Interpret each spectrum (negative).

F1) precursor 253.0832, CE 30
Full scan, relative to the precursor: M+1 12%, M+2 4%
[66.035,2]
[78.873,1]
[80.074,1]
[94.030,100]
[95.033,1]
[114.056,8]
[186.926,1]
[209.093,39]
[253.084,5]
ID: Ion C11H13N2O5-, likely [M-H]- of C11H14N2O5; structure open. Likely class: Carboxylic acids and derivatives. Observed at 4.7 min.

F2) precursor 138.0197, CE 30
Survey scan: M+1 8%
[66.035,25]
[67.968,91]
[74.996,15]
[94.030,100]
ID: Ion C6H4NO3-, likely [M-H]- of C6H5NO3; structure open. Observed at 4.8 min.
Possible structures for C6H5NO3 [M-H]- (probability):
  0.48 3-hydroxypicolinic acid, O=C(O)c1ncccc1O
  0.06 6-hydroxynicotinate, O=C(O)c1ccc(=O)[nH]c1
  0.05 2-oxo-1H-pyridine-3-carboxylic acid, O=C(O)c1ccc[nH]c1=O
  0.41 not listed

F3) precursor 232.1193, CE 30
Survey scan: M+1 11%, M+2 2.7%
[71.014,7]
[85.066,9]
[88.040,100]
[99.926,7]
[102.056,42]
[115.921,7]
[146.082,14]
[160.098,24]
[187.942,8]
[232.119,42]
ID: Ion C10H18NO5-, likely [M-H]- of C10H19NO5; structure open. Observed at 4.7 min.
Possible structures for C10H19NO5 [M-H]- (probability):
  0.45 CC(O)C(C)(C)C(O)C(=O)NCCC(=O)O
  0.04 CC(C)(CCO)C(O)C(=O)NCCC(=O)O
  0.03 COCC(C)(C)C(O)C(=O)NCCC(=O)O
  0.48 not listed

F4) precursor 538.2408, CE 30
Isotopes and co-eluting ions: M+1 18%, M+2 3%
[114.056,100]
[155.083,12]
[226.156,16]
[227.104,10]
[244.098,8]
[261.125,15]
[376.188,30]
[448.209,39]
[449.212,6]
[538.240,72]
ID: Ion C25H36N3O10-, likely [M-H]- of C25H37N3O10; structure open. Observed at 4.9 min.
Possible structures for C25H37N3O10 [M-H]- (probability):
  0.13 CC(C)C(NCC(=O)C(O)C(O)C(O)CO)C(=O)NC(Cc1ccc(O)cc1)C(=O)N1CCCC1C(=O)O (in silico)
  0.03 CC(C)C(NC(=O)C(Cc1ccc(O)cc1)NCC(=O)C(O)C(O)C(O)CO)C(=O)N1CCCC1C(=O)O (in silico)
  0.84 not listed

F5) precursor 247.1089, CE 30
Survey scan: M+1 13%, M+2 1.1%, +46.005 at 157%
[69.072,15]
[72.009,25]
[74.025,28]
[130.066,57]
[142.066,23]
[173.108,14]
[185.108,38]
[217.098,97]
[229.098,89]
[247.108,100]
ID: Ion C13H15N2O3-, likely [M-H]- of C13H16N2O3; structure open. Observed at 4.8 min.
Possible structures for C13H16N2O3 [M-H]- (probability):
  0.34 2-amino-3-[2-(2-hydroxyethyl)-1H-indol-3-yl]propanoic acid, NC(Cc1c(CCO)[nH]c2ccccc12)C(=O)O
  0.09 NC(CC12OCCC1Nc1ccccc12)C(=O)O
  0.06 NC(CC12CCOC1Nc1ccccc12)C(=O)O
  0.04 NC(CC12COCC1Nc1ccccc12)C(=O)O
  0.47 not listed

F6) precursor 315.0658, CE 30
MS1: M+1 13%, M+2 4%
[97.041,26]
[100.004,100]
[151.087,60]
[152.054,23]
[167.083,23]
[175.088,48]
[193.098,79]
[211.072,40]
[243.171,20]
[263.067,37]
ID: Ion C12H15N2O6S-; neutral C12H16N2O6S, RDBE 6; structure open. Observed at 4.7 min.

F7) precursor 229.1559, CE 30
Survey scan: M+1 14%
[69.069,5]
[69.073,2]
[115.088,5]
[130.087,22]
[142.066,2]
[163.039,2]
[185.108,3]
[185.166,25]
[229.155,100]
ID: Ion C11H21N2O3-, likely [M-H]- of C11H22N2O3; structure open. Likely class: Carboxylic acids and derivatives. Observed at 4.8 min.
Possible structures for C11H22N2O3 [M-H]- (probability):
  0.19 Valylleucine, CC(C)CC(NC(=O)C(N)C(C)C)C(=O)O
  0.10 ValylIsoleucine, CCC(C)C(NC(=O)C(N)C(C)C)C(=O)O
  0.71 not listed

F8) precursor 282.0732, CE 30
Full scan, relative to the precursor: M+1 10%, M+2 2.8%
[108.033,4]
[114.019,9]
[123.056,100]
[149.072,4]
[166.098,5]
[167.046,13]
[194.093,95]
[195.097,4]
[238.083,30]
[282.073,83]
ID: Ion formula probably C11H12N3O6-. Observed at 4.9 min.
Possible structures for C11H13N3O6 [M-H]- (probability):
  0.24 Cucumopine, O=C(O)CCC1(C(=O)O)NC(C(=O)O)Cc2nc[nH]c21
  0.04 Cc1n[nH]c(=O)c(C(=O)N(CC(=O)O)CC(=O)O)c1C
  0.72 not listed

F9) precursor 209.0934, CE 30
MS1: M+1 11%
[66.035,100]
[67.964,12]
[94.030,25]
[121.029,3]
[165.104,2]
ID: Ion C10H13N2O3-, likely [M-H]- of C10H14N2O3; structure open. Observed at 4.8 min.
Possible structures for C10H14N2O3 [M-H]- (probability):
  0.40 3-methyl-2-(1H-pyrrole-2-carbonylamino)butanoic acid, CC(C)C(NC(=O)c1ccc[nH]1)C(=O)O
  0.05 1-(6-hydroxy-3-pyridyl)-4-(methylamino)butan-1-one, CNCCCC(=O)c1ccc(O)nc1O
  0.03 CC(C)C(N)C(=O)n1cccc1C(=O)O (in silico)
  0.52 not listed

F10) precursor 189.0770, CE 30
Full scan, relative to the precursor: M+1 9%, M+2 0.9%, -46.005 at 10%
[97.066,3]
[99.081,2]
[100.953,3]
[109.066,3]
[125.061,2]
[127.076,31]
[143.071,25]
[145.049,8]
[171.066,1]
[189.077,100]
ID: The ion is C8H13O5-. Observed at 4.9 min.

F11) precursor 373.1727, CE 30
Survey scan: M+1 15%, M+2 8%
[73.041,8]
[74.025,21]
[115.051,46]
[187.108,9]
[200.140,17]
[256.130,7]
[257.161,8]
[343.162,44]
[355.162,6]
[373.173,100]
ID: Ion C15H25N4O7-, likely [M-H]- of C15H26N4O7; structure open. Observed at 4.8 min.

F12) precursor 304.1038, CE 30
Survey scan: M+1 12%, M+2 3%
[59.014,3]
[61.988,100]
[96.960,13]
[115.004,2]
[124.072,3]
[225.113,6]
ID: Ion formula probably C12H18NO8-. Observed at 4.9 min.

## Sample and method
Mass spectrometer: Thermo Scientific Q Exactive Plus
Repository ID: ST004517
